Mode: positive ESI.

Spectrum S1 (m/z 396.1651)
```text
> 158.0602 1000 (C10H8NO+),
> 378.1302 432,
> 361.1285 260 (C19H21O7+),
> 379.1407 236 (C19H23O8+),
> 220.0736 151 (C12H12O4+•),
> 360.1187 143,
> 361.1663 142,
> 333.1338 132 (C18H21O6+),
> 364.1395 125 (C18H22NO7+),
> 343.1550 120,
> 315.1224 117,
> 346.1007 117,
> 348.0862 108,
> 315.1592 100
```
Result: Composition C19H26NO8+; not identified further. Observed at 289 s.

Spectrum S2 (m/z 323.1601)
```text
> 120.0811 1000 (C8H10N+),
> 180.1020 508 (C10H14NO2+),
> 84.0450 181 (C4H6NO+),
> 121.0650 72 (C8H9O+),
> 144.0656 63 (C6H10NO3+),
> 306.1336 60,
> 323.1587 56 (C16H23N2O5+ precursor),
> 246.1125 53 (C14H16NO3+),
> 163.0754 46 (C10H11O2+),
> 186.0914 43 (C12H12NO+),
> 131.0493 41 (C9H7O+),
> 291.1332 29,
> 103.0546 23,
> 116.0709 21
```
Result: Likely formula C16H22N2O5 ([M+H]+, ion C16H23N2O5+). Class: Carboxylic acids and derivatives. Observed at 277 s.
Possible structures for C16H22N2O5 [M+H]+ (probability): COC(=O)C(N)CCC(=O)NC(Cc1ccccc1)C(=O)OC (in silico) 19%; something else 81%

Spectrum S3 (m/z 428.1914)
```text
> 393.1551 1000 (C20H25O8+),
> 375.1445 702 (C20H23O7+),
> 347.1496 598 (C19H23O6+),
> 393.1169 575,
> 329.1388 528 (C19H21O5+),
> 411.1740 519,
> 315.1231 456 (C18H19O5+),
> 333.1341 448 (C18H21O6+),
> 428.1958 422 (C20H30NO9+ precursor),
> 287.1282 412 (C17H19O4+),
> 347.1122 405,
> 365.1608 360 (C19H25O7+),
> 365.1226 356,
> 361.1293 335 (C19H21O7+)
```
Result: Likely formula C20H26O9 ([M+NH4]+, ion C20H30NO9+). Observed at 277 s.

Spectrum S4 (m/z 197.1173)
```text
> 179.1067 1000 (C11H15O2+),
> 197.1174 879 (C11H17O3+ precursor),
> 135.1170 562 (C10H15+),
> 133.1013 401 (C10H13+),
> 107.0859 375 (C8H11+),
> 161.0962 317 (C11H13O+),
> 93.0704 136 (C7H9+),
> 137.0598 129 (C8H9O2+),
> 105.0703 98 (C8H9+),
> 165.0547 85,
> 109.0652 77 (C7H9O+),
> 119.0858 75 (C9H11+),
> 91.0548 71 (C7H7+),
> 137.0961 69 (C9H13O+)
```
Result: Loliolide, C11H16O3, [M+H]+, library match (level 2). SMILES C1(O)CC(C)(C)C2=CC(=O)OC2(C)C1. Observed at 291 s.

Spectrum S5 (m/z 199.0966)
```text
> 121.0651 1000 (C8H9O+),
> 95.0861 813 (C7H11+),
> 93.0704 451 (C7H9+),
> 149.0598 418 (C9H9O2+),
> 167.0704 376 (C9H11O3+),
> 139.0755 238 (C8H11O2+),
> 97.0653 221 (C6H9O+),
> 181.0861 179 (C10H13O3+),
> 123.0807 119 (C8H11O+),
> 107.0496 108 (C7H7O+),
> 111.0808 107 (C7H11O+),
> 185.0809 104 (C9H13O4+),
> 79.0549 102 (C6H7+),
> 109.0652 96 (C7H9O+)
```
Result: Likely formula C10H14O4 ([M+H]+, ion C10H15O4+). Observed at 278 s.

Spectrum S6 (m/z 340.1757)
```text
> 340.1764 1000 (C17H26NO6+ precursor),
> 280.1548 524 (C15H22NO4+),
> 88.0399 430 (C3H6NO2+),
> 308.1136 417,
> 305.1391 304 (C17H21O5+),
> 323.1512 304,
> 290.1030 303,
> 322.1299 302,
> 262.1085 280 (C14H16NO4+),
> 95.0861 273 (C7H11+),
> 280.1188 226 (C14H18NO5+),
> 202.0861 198,
> 202.1224 197 (C13H16NO+),
> 262.1443 195 (C15H20NO3+)
```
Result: Composition C17H26NO6+; not identified further. Observed at 282 s.

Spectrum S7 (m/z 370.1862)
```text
> 335.1498 1000 (C18H23O6+),
> 335.1127 719,
> 353.1606 654 (C18H25O7+),
> 353.1235 602,
> 317.1388 599 (C18H21O5+),
> 289.1440 576 (C17H21O4+),
> 307.1180 429 (C16H19O6+),
> 338.1242 406,
> 289.1077 364 (C16H17O5+),
> 229.1222 351 (C15H17O2+),
> 307.1546 343 (C17H23O5+),
> 275.0920 326 (C15H15O5+),
> 271.1333 313 (C17H19O3+),
> 320.1140 303
```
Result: Composition C18H28NO7+; not identified further. Observed at 298 s.

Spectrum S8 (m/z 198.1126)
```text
> 124.0760 1000 (C7H10NO+),
> 198.1124 387 (C10H16NO3+ precursor),
> 138.0914 234 (C8H12NO+),
> 166.0863 133 (C9H12NO2+),
> 152.1071 88 (C9H14NO+),
> 110.0605 70 (C6H8NO+),
> 96.0813 25,
> 95.0862 22,
> 121.0653 22,
> 93.0703 21
```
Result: Likely formula C10H15NO3 ([M+H]+, ion C10H16NO3+). Observed at 303 s.

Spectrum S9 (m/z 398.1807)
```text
> 363.1444 1000 (C19H23O7+),
> 381.1563 671 (C19H25O8+),
> 345.1336 607 (C19H21O6+),
> 317.1389 506 (C18H21O5+),
> 363.1067 462,
> 398.1788 389 (C19H28NO8+ precursor),
> 335.1495 335 (C18H23O6+),
> 381.1177 334,
> 299.1281 299 (C18H19O4+),
> 335.1125 266,
> 257.1175 265 (C16H17O3+),
> 139.0392 257 (C7H7O3+),
> 303.1238 253 (C17H19O5+),
> 285.1125 253 (C17H17O4+)
```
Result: Likely formula C19H24O8 ([M+NH4]+, ion C19H28NO8+). Observed at 264 s.

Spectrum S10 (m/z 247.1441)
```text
> 202.1228 1000 (C13H16NO+),
> 247.1447 810 (C14H19N2O2+ precursor),
> 230.1178 335 (C14H16NO2+),
> 174.0915 155 (C11H12NO+),
> 215.1181 126 (C13H15N2O+),
> 174.1277 111 (C12H16N+),
> 212.1072 90 (C14H14NO+),
> 176.1071 67 (C11H14NO+),
> 169.0857 61,
> 159.1170 54 (C12H15+),
> 187.1109 52,
> 137.0598 47 (C8H9O2+),
> 229.1363 45,
> 188.1071 44 (C12H14NO+)
```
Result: Composition C14H19N2O2+; not identified further. Observed at 301 s.

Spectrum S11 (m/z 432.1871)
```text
> 397.1501 1000 (C19H25O9+),
> 337.1301 950 (C17H21O7+),
> 365.1252 935 (C18H21O8+),
> 379.1408 882 (C19H23O8+),
> 319.1197 838 (C17H19O6+),
> 351.1464 778,
> 347.1146 668 (C18H19O7+),
> 273.1140 616 (C16H17O4+),
> 291.1246 615 (C16H19O5+),
> 277.1093 609,
> 383.1353 605 (C18H23O9+),
> 259.0969 578,
> 231.1016 570 (C14H15O3+),
> 369.1556 513 (C18H25O8+)
```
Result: Likely formula C19H26O10 ([M+NH4]+, ion C19H30NO10+). Observed at 302 s.

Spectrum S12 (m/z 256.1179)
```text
> 182.0813 1000 (C9H12NO3+),
> 224.0918 522 (C11H14NO4+),
> 196.0968 335 (C10H14NO3+),
> 256.1153 295,
> 164.0705 213 (C9H10NO2+),
> 108.0448 186 (C6H6NO+),
> 150.0550 177 (C8H8NO2+),
> 239.1278 122,
> 136.0758 114 (C8H10NO+),
> 192.0655 109 (C10H10NO3+),
> 122.0603 103 (C7H8NO+),
> 124.0760 88 (C7H10NO+),
> 154.0862 85 (C8H12NO2+),
> 238.1066 82
```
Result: Composition C12H18NO5+; not identified further. Observed at 271 s.

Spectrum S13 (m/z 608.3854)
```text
> 89.0603 1000 (C4H9O2+),
> 133.0861 668 (C6H13O3+),
> 177.1123 178 (C8H17O4+),
> 87.0447 155 (C4H7O2+),
> 131.0706 49,
> 591.3588 45,
> 221.1388 26 (C10H21O5+),
> 175.0974 25
```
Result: Level 3: C26H54O14 | [M+NH4]+ | HO-PEG13-OH or isomer | OCCOCCOCCOCCOCCOCCOCCOCCOCCOCCOCCOCCOCCO. Observed at 273 s.

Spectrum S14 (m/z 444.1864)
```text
> 409.1500 1000 (C20H25O9+),
> 391.1392 692 (C20H23O8+),
> 363.1444 658 (C19H23O7+),
> 349.1290 596 (C18H21O7+),
> 331.1185 564 (C18H19O6+),
> 377.1237 521 (C19H21O8+),
> 345.1336 461 (C19H21O6+),
> 381.1571 442,
> 303.1234 441 (C17H19O5+),
> 395.1346 406 (C19H23O9+),
> 285.1129 387 (C17H17O4+),
> 427.1615 386 (C20H27O10+),
> 359.1128 324 (C19H19O7+),
> 243.1022 320 (C15H15O3+)
```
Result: Likely formula C20H26O10 ([M+NH4]+, ion C20H30NO10+). Observed at 286 s.

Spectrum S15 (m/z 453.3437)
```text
> 453.3436 1000 (C24H45N4O4+ precursor),
> 435.3334 332 (C24H43N4O3+),
> 100.1126 324 (C6H14N+),
> 209.1650 307 (C12H21N2O+),
> 210.1490 273 (C12H20NO2+),
> 226.1915 114 (C12H24N3O+),
> 182.1541 106 (C11H20NO+),
> 336.2284 104 (C18H30N3O3+),
> 326.2804 58 (C18H36N3O2+),
> 128.0710 38 (C6H10NO2+),
> 111.0446 37 (C6H7O2+),
> 139.0865 34 (C7H11N2O+),
> 421.1598 32,
> 435.1753 28
```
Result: Composition C24H45N4O4+; not identified further. Observed at 281 s.

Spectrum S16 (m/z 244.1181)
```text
> 212.0918 1000 (C10H14NO4+),
> 184.0969 531 (C9H14NO3+),
> 124.0760 123 (C7H10NO+),
> 156.1020 81 (C8H14NO2+),
> 152.0706 57 (C8H10NO2+),
> 79.0549 47 (C6H7+),
> 93.0704 33,
> 150.0912 29,
> 81.0705 27,
> 178.1226 27,
> 94.0656 27,
> 168.1018 24,
> 105.0704 23,
> 84.0814 21
```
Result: Likely formula C11H17NO5 ([M+H]+, ion C11H18NO5+). Observed at 285 s.

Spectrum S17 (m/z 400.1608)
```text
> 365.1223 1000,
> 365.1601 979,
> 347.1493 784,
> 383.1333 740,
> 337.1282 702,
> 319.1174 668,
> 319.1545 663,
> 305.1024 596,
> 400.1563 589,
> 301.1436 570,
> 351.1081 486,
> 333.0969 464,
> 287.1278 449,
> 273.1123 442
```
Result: No annotation. Observed at 290 s.

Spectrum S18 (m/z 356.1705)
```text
> 321.1339 1000 (C17H21O6+),
> 339.1448 928 (C17H23O7+),
> 117.0550 692 (C5H9O3+),
> 275.1281 573 (C16H19O4+),
> 303.1232 565 (C17H19O5+),
> 293.1386 462 (C16H21O5+),
> 261.1128 367 (C15H17O4+),
> 215.1071 301 (C14H15O2+),
> 243.1021 284 (C15H15O3+),
> 321.0970 281,
> 257.1174 268 (C16H17O3+),
> 229.1223 261 (C15H17O2+),
> 339.1070 251,
> 307.1190 236 (C16H19O6+)
```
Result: Composition C17H26NO7+; not identified further. Observed at 288 s.

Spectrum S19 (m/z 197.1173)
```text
> 179.1067 1000 (C11H15O2+),
> 197.1173 708 (C11H17O3+ precursor),
> 135.1170 522 (C10H15+),
> 133.1013 468 (C10H13+),
> 107.0859 436 (C8H11+),
> 161.0962 344 (C11H13O+),
> 93.0704 139 (C7H9+),
> 105.0703 114 (C8H9+),
> 137.0598 100 (C8H9O2+),
> 137.0962 78 (C9H13O+),
> 91.0547 76 (C7H7+),
> 151.1118 73 (C10H15O+),
> 109.0652 66 (C7H9O+),
> 165.0547 64
```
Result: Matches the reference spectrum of Loliolide. Formula C11H16O3, ion [M+H]+, structure CC1(C)CC(O)CC2(C)OC(=O)C=C12. Observed at 266 s.

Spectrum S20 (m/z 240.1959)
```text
> 240.1957 1000 (C14H26NO2+ precursor),
> 104.0711 934 (C4H10NO2+),
> 172.1333 509 (C9H18NO2+),
> 87.0446 282 (C4H7O2+),
> 86.0606 138 (C4H8NO+),
> 170.1176 106 (C9H16NO2+),
> 180.1016 99,
> 222.1122 93,
> 116.0709 90 (C5H10NO2+),
> 162.0909 85,
> 98.0605 68 (C5H8NO+),
> 165.0911 54,
> 208.0966 50,
> 222.0770 43
```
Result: Likely formula C14H25NO2 ([M+H]+, ion C14H26NO2+). Observed at 296 s.
Possible structures for C14H25NO2 [M+H]+ (probability): CC(C)=CCN(CC=C(C)C)CCCC(=O)O (in silico) 11%; something else 89%

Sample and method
Source given for the study: environmental samples
Instrument: Q Exactive
Study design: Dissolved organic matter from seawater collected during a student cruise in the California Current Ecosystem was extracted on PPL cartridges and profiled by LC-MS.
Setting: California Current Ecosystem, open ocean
Material: seawater dissolved organic matter
Extract: solid-phase extraction, PPL cartridge
Data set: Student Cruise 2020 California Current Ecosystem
